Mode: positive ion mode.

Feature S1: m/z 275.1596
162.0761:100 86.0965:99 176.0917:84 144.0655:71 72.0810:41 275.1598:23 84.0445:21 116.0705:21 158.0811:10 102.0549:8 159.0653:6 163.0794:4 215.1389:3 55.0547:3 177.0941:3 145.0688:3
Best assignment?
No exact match. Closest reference: Leucylproline, CC(C)CC(N)C(=O)N1CCCC1C(=O)O ([M+H]+ 229.1547), shifted by +46.0055 (+CH2O2). That gives C12H22N2O5 ([M+H]+). The scaffold is a hypothesis. It comes off at 1.4 min.
Annotated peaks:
  m/z 275.1598 precursor
  m/z 176.0917 C7H14NO4+ (C5H9NO lost)
  m/z 162.0761 C6H12NO4+
  m/z 116.0705 C5H10NO2+
  m/z 86.0965 C5H12N+
  m/z 84.0445 C4H6NO+
  m/z 72.0810 C4H10N+
  m/z 55.0547 C4H7+

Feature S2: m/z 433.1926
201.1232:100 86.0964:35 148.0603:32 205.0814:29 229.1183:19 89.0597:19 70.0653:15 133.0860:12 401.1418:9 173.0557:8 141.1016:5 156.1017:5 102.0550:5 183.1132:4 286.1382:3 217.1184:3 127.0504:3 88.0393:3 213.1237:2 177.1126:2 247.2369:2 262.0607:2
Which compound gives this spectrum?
Ion C17H29N4O9+, likely [M+H]+ of C17H28N4O9; structure open. Class: Polypeptides. It comes off at 1.4 min.
Annotated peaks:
  m/z 229.1183 C10H17N2O4+
  m/z 205.0814 C7H13N2O5+
  m/z 201.1232 C9H17N2O3+
  m/z 183.1132 C9H15N2O2+
  m/z 173.0557 C6H9N2O4+
  m/z 156.1017 C8H14NO2+
  m/z 148.0603 C5H10NO4+
  m/z 141.1016 C7H13N2O+
  m/z 133.0860 C6H13O3+
  m/z 102.0550 C4H8NO2+
  m/z 89.0597 C4H9O2+
  m/z 86.0964 C5H12N+
  m/z 70.0653 C4H8N+

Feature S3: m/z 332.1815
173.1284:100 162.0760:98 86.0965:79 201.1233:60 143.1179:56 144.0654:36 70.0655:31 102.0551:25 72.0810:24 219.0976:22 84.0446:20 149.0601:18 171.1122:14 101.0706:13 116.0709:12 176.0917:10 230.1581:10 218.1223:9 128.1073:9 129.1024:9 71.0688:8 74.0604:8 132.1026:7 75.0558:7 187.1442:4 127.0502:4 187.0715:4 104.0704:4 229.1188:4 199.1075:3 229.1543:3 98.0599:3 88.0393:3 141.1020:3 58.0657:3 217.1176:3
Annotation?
Ion C14H26N3O6+, likely [M+H]+ of C14H25N3O6; structure open. It comes off at 1.6 min.
Annotated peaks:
  m/z 219.0976 C8H15N2O5+
  m/z 201.1233 C9H17N2O3+
  m/z 187.1442 C9H19N2O2+
  m/z 176.0917 C7H14NO4+
  m/z 173.1284 C8H17N2O2+
  m/z 171.1122 C8H15N2O2+
  m/z 162.0760 C6H12NO4+
  m/z 149.0601 C9H9O2+
  m/z 144.0654 C6H10NO3+
  m/z 143.1179 C7H15N2O+
  m/z 132.1026 C6H14NO2+
  m/z 129.1024 C6H13N2O+
  m/z 128.1073 C7H14NO+
  m/z 116.0709 C5H10NO2+
  m/z 102.0551 C4H8NO2+
  m/z 101.0706 C4H9N2O+
  m/z 86.0965 C5H12N+
  m/z 84.0446 C4H6NO+
  m/z 75.0558 C2H7N2O+
  m/z 74.0604 C3H8NO+
  m/z 72.0810 C4H10N+
  m/z 70.0655 C4H8N+

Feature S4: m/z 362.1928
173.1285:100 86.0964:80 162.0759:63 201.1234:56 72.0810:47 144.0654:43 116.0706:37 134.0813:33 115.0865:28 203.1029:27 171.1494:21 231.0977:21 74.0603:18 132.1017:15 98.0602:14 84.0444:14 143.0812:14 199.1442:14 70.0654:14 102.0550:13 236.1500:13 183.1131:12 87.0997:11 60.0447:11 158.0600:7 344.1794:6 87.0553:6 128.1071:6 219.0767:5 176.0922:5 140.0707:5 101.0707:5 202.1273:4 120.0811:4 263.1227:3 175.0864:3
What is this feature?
Ion C15H28N3O7+, likely [M+H]+ of C15H27N3O7; structure open. It comes off at 1.5 min.
Annotated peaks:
  m/z 236.1500 C10H22NO5+
  m/z 231.0977 C9H15N2O5+
  m/z 203.1029 C8H15N2O4+
  m/z 201.1234 C9H17N2O3+
  m/z 199.1442 C10H19N2O2+
  m/z 183.1131 C9H15N2O2+
  m/z 176.0922 C7H14NO4+
  m/z 173.1285 C8H17N2O2+
  m/z 171.1494 C9H19N2O+
  m/z 162.0759 C6H12NO4+
  m/z 158.0600 C10H8NO+
  m/z 144.0654 C6H10NO3+
  m/z 143.0812 C6H11N2O2+
  m/z 140.0707 C7H10NO2+
  m/z 134.0813 C5H12NO3+
  m/z 132.1017 C6H14NO2+
  m/z 128.1071 C7H14NO+
  m/z 116.0706 C5H10NO2+
  m/z 115.0865 C5H11N2O+
  m/z 102.0550 C4H8NO2+
  m/z 101.0707 C4H9N2O+
  m/z 98.0602 C5H8NO+
  m/z 87.0553 C3H7N2O+
  m/z 86.0964 C5H12N+
  m/z 84.0444 C4H6NO+
  m/z 74.0603 C3H8NO+
  m/z 72.0810 C4H10N+
  m/z 70.0654 C4H8N+
  m/z 60.0447 C2H6NO+

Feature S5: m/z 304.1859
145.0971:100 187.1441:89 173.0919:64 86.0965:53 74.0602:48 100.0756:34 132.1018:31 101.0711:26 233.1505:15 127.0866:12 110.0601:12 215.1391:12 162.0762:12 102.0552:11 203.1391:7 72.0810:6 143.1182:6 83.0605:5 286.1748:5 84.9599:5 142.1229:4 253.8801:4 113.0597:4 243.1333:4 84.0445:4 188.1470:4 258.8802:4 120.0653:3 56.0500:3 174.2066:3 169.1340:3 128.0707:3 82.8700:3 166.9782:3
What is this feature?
Ion C13H26N3O5+, likely [M+H]+ of C13H25N3O5; structure open. Class: Polypeptides. It comes off at 1.1 min.
Annotated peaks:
  m/z 286.1748 C13H24N3O4+ (H2O lost)
  m/z 233.1505 C10H21N2O4+ (C3H5NO lost)
  m/z 215.1391 C10H19N2O3+ (C3H7NO2 lost)
  m/z 203.1391 C9H19N2O3+
  m/z 187.1441 C9H19N2O2+
  m/z 173.0919 C7H13N2O3+
  m/z 162.0762 C6H12NO4+
  m/z 145.0971 C6H13N2O2+
  m/z 143.1182 C7H15N2O+
  m/z 142.1229 C8H16NO+
  m/z 132.1018 C6H14NO2+
  m/z 127.0866 C6H11N2O+
  m/z 113.0597 C6H9O2+
  m/z 110.0601 C6H8NO+
  m/z 102.0552 C4H8NO2+
  m/z 101.0711 C4H9N2O+
  m/z 100.0756 C5H10NO+
  m/z 86.0965 C5H12N+
  m/z 83.0605 C4H7N2+
  m/z 74.0602 C3H8NO+
  m/z 72.0810 C4H10N+
Structure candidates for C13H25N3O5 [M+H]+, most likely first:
  Ala-Thr-Leu, CC(C)CC(NC(=O)C(NC(=O)C(C)N)C(C)O)C(=O)O: 0.10
  Thr-Ala-Leu, CC(C)CC(NC(=O)C(C)NC(=O)C(N)C(C)O)C(=O)O: 0.06
  Ala-Thr-Ile, CCC(C)C(NC(=O)C(NC(=O)C(C)N)C(C)O)C(=O)O: 0.04
  not listed: 0.80

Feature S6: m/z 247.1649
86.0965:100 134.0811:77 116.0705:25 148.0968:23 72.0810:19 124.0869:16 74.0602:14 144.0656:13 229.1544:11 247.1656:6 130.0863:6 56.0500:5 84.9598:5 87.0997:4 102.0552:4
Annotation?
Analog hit: Leu-Glu | CC(C)CC(N)C(=O)NC(CCC(=O)O)C(=O)O | [M+H]+ | delta -13.9793 | +H2 -O. Ion C11H23N2O4+, neutral C11H22N2O4. The formula is firmer than the structure. It comes off at 1.0 min.
Annotated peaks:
  m/z 247.1656 precursor
  m/z 229.1544 C11H21N2O3+ (H2O lost)
  m/z 148.0968 C6H14NO3+ (C5H9NO lost)
  m/z 134.0811 C5H12NO3+
  m/z 130.0863 C6H12NO2+
  m/z 116.0705 C5H10NO2+
  m/z 102.0552 C4H8NO2+
  m/z 86.0965 C5H12N+
  m/z 72.0810 C4H10N+

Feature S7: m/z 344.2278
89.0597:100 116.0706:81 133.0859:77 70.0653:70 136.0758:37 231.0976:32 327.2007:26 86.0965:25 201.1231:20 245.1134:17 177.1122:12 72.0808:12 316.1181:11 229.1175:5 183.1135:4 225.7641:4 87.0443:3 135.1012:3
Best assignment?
Ion formula C14H34NO8+; adduct and structure open. Class: Organooxygen compounds. It comes off at 0.9 min.
Annotated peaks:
  m/z 327.2007 C14H31O8+ (NH3 lost)
  m/z 177.1122 C8H17O4+
  m/z 133.0859 C6H13O3+
  m/z 89.0597 C4H9O2+

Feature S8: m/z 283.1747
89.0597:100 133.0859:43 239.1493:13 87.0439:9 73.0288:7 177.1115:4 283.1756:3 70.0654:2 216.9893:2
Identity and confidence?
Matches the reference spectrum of Hexaethylene glycol. Formula C12H26O7, ion [M+H]+, structure OCCOCCOCCOCCOCCOCCO. Class: Organic oxygen compounds > Organooxygen compounds. It comes off at 1.4 min.
Annotated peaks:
  m/z 283.1756 precursor
  m/z 239.1493 C10H23O6+ (C2H4O lost)
  m/z 177.1115 C8H17O4+
  m/z 133.0859 C6H13O3+
  m/z 89.0597 C4H9O2+
  m/z 87.0439 C4H7O2+

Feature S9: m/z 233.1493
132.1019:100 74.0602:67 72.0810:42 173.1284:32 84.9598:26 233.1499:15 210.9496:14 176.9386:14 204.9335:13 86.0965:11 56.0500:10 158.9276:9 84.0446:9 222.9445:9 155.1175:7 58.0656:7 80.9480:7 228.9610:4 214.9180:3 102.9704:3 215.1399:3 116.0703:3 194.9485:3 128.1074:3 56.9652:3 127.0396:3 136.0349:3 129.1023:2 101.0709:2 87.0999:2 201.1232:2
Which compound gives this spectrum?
Ion C10H21N2O4+, likely [M+H]+ of C10H20N2O4; structure open. Class: Carboxylic acids and derivatives. It comes off at 1.0 min.
Annotated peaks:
  m/z 233.1499 precursor
  m/z 173.1284 C8H17N2O2+ (C2H4O2 lost)
  m/z 155.1175 C8H15N2O+ (C2H6O3 lost)
  m/z 132.1019 C6H14NO2+
  m/z 86.0965 C5H12N+
  m/z 84.0446 C4H6NO+
  m/z 74.0602 C3H8NO+
  m/z 72.0810 C4H10N+
  m/z 58.0656 C3H8N+
  m/z 56.0500 C3H6N+
Structure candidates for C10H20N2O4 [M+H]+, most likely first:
  COC(=O)C(NC(=O)C(N)C(C)O)C(C)C (in silico): 0.23
  not listed: 0.77

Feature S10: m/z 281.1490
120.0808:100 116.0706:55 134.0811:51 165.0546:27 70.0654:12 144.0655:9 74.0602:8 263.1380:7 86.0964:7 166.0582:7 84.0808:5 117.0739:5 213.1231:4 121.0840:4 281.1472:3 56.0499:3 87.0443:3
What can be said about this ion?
Ion C14H21N2O4+, likely [M+H]+ of C14H20N2O4; structure open. Class: Carboxylic acids and derivatives. It comes off at 1.6 min.
Annotated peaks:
  m/z 281.1472 precursor
  m/z 263.1380 C14H19N2O3+ (H2O lost)
  m/z 165.0546 C9H9O3+
  m/z 144.0655 C6H10NO3+
  m/z 134.0811 C5H12NO3+
  m/z 120.0808 C8H10N+
  m/z 116.0706 C5H10NO2+
  m/z 86.0964 C5H12N+
  m/z 84.0808 C5H10N+
  m/z 74.0602 C3H8NO+
  m/z 70.0654 C4H8N+
Structure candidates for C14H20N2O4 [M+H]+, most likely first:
  COC(=O)C(NC(=O)C(N)Cc1ccccc1)C(C)O (in silico): 0.21
  not listed: 0.79

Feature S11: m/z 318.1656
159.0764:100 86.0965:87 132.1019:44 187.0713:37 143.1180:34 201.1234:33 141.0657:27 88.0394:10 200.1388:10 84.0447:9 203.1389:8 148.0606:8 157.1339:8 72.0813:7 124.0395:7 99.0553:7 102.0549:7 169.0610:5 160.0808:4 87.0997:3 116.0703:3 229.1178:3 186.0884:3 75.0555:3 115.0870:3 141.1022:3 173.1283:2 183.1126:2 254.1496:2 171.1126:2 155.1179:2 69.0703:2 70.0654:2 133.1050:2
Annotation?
Ion C13H24N3O6+, likely [M+H]+ of C13H23N3O6; structure open. It comes off at 0.9 min.
Annotated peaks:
  m/z 203.1389 C9H19N2O3+
  m/z 201.1234 C9H17N2O3+
  m/z 200.1388 C9H18N3O2+
  m/z 187.0713 C7H11N2O4+
  m/z 169.0610 C7H9N2O3+
  m/z 159.0764 C6H11N2O3+
  m/z 157.1339 C8H17N2O+
  m/z 148.0606 C5H10NO4+
  m/z 143.1180 C7H15N2O+
  m/z 141.0657 C6H9N2O2+
  m/z 132.1019 C6H14NO2+
  m/z 124.0395 C6H6NO2+
  m/z 102.0549 C4H8NO2+
  m/z 99.0553 C4H7N2O+
  m/z 88.0394 C3H6NO2+
  m/z 86.0965 C5H12N+
  m/z 84.0447 C4H6NO+
  m/z 72.0813 C4H10N+

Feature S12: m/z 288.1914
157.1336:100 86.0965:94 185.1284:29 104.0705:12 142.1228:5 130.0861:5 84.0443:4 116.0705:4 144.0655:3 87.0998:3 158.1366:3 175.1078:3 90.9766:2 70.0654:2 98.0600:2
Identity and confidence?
Ion C13H26N3O4+, likely [M+H]+ of C13H25N3O4; structure open. Class: Polypeptides. It comes off at 1.5 min.
Annotated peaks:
  m/z 185.1284 C9H17N2O2+
  m/z 157.1336 C8H17N2O+
  m/z 142.1228 C8H16NO+
  m/z 130.0861 C6H12NO2+
  m/z 104.0705 C4H10NO2+
  m/z 86.0965 C5H12N+

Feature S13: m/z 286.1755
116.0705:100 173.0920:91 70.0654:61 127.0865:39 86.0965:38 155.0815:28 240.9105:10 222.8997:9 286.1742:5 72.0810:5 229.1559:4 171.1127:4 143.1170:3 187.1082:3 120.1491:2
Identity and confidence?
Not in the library, but it fragments like diprotin A (CCC(C)C(N)C(=O)N1CCCC1C(=O)NC(C(=O)O)C(C)CC) offset by -56.0626 = -C4H8. That gives C13H23N3O4 ([M+H]+). Treat the relationship as a lead only. It comes off at 1.2 min.
Annotated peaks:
  m/z 286.1742 precursor
  m/z 173.0920 C7H13N2O3+
  m/z 155.0815 C7H11N2O2+
  m/z 127.0865 C6H11N2O+
  m/z 116.0705 C5H10NO2+
  m/z 86.0965 C5H12N+
  m/z 72.0810 C4H10N+
  m/z 70.0654 C4H8N+

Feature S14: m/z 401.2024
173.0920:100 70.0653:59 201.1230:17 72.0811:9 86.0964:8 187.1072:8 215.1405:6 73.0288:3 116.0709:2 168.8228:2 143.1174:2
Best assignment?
Ion C17H29N4O7+, likely [M+H]+ of C17H28N4O7; structure open. Class: Polypeptides. It comes off at 1.2 min.
Annotated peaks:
  m/z 201.1230 C9H17N2O3+
  m/z 187.1072 C8H15N2O3+
  m/z 173.0920 C7H13N2O3+
  m/z 86.0964 C5H12N+
  m/z 72.0811 C4H10N+
  m/z 70.0653 C4H8N+
Structure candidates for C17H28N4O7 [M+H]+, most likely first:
  CC(C)CC(N)C(=O)NC(CC(=O)O)C(=O)N1CCCC1C(=O)NCC(=O)O (in silico): 0.05
  CC(C)CC(NC(=O)C(N)CC(=O)O)C(=O)N1CCCC1C(=O)NCC(=O)O (in silico): 0.04
  CCC(C)C(NC(=O)C(N)CC(=O)O)C(=O)N1CCCC1C(=O)NCC(=O)O (in silico): 0.03
  not listed: 0.88

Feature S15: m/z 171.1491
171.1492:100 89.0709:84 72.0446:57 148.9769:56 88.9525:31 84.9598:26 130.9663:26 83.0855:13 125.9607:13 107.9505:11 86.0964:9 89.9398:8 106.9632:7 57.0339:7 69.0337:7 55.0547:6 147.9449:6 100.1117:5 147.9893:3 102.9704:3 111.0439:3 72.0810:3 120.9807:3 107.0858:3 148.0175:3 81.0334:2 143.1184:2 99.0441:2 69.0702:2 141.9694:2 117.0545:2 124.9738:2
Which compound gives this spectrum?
Ion formula C9H19N2O+; adduct and structure open. It comes off at 1.0 min.
Annotated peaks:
  m/z 171.1492 precursor
  m/z 100.1117 C6H14N+ (C3H5NO lost)
  m/z 89.0709 C3H9N2O+ (C6H10 lost)
  m/z 86.0964 C5H12N+ (C4H7NO lost)
  m/z 83.0855 C6H11+ (C3H8N2O lost)
  m/z 72.0446 C3H6NO+ (C6H13N lost)
  m/z 69.0337 C4H5O+
  m/z 57.0339 C3H5O+
  m/z 55.0547 C4H7+
Structure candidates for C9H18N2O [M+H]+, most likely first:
  3-Cyclohexyl-1,1-dimethylurea, CN(C)C(=O)NC1CCCCC1: 0.36
  not listed: 0.64

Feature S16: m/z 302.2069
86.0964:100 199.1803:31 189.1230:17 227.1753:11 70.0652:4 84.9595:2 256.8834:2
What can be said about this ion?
Ion C14H28N3O4+, likely [M+H]+ of C14H27N3O4; structure open. It comes off at 1.2 min.
Annotated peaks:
  m/z 227.1753 C12H23N2O2+ (C2H5NO2 lost)
  m/z 199.1803 C11H23N2O+
  m/z 189.1230 C8H17N2O3+
  m/z 86.0964 C5H12N+

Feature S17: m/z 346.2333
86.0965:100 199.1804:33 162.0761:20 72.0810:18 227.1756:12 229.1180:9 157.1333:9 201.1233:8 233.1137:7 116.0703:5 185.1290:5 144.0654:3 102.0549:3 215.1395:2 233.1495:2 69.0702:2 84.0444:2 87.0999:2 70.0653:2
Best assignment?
Ion C16H32N3O5+, likely [M+H]+ of C16H31N3O5; structure open. It comes off at 1.3 min.
Annotated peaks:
  m/z 233.1137 C9H17N2O5+
  m/z 229.1180 C10H17N2O4+
  m/z 227.1756 C12H23N2O2+
  m/z 201.1233 C9H17N2O3+
  m/z 199.1804 C11H23N2O+
  m/z 185.1290 C9H17N2O2+
  m/z 162.0761 C6H12NO4+
  m/z 157.1333 C8H17N2O+
  m/z 116.0703 C5H10NO2+
  m/z 86.0965 C5H12N+
  m/z 72.0810 C4H10N+

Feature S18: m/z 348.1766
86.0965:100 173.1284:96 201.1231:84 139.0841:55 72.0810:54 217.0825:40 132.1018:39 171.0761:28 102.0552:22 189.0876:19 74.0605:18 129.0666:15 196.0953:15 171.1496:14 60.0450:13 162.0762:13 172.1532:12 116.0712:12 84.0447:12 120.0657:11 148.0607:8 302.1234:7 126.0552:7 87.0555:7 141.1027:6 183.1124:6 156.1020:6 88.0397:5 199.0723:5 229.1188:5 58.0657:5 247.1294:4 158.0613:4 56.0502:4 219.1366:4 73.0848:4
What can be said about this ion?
Ion C14H26N3O7+, likely [M+H]+ of C14H25N3O7; structure open. It comes off at 1.0 min.
Annotated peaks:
  m/z 302.1234 C13H20NO7+ (CH6N2 lost)
  m/z 247.1294 C10H19N2O5+
  m/z 229.1188 C10H17N2O4+
  m/z 217.0825 C8H13N2O5+
  m/z 201.1231 C9H17N2O3+
  m/z 189.0876 C7H13N2O4+
  m/z 183.1124 C9H15N2O2+
  m/z 173.1284 C8H17N2O2+
  m/z 171.1496 C9H19N2O+
  m/z 171.0761 C7H11N2O3+
  m/z 162.0762 C6H12NO4+
  m/z 156.1020 C8H14NO2+
  m/z 148.0607 C5H10NO4+
  m/z 141.1027 C7H13N2O+
  m/z 132.1018 C6H14NO2+
  m/z 129.0666 C5H9N2O2+
  m/z 126.0552 C6H8NO2+
  m/z 120.0657 C4H10NO3+
  m/z 116.0712 C5H10NO2+
  m/z 102.0552 C4H8NO2+
  m/z 88.0397 C3H6NO2+
  m/z 87.0555 C3H7N2O+
  m/z 86.0965 C5H12N+
  m/z 84.0447 C4H6NO+
  m/z 74.0605 C3H8NO+
  m/z 72.0810 C4H10N+
  m/z 60.0450 C2H6NO+
  m/z 58.0657 C3H8N+
  m/z 56.0502 C3H6N+

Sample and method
Source given for the study: environmental samples
Acquired on: Q Exactive
Study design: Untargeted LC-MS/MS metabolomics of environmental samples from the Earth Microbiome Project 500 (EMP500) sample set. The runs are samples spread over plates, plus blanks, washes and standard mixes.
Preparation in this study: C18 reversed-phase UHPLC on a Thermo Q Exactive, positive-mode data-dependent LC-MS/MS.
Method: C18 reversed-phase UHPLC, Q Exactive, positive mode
Study: EMP 500 Metabolomics
Tags: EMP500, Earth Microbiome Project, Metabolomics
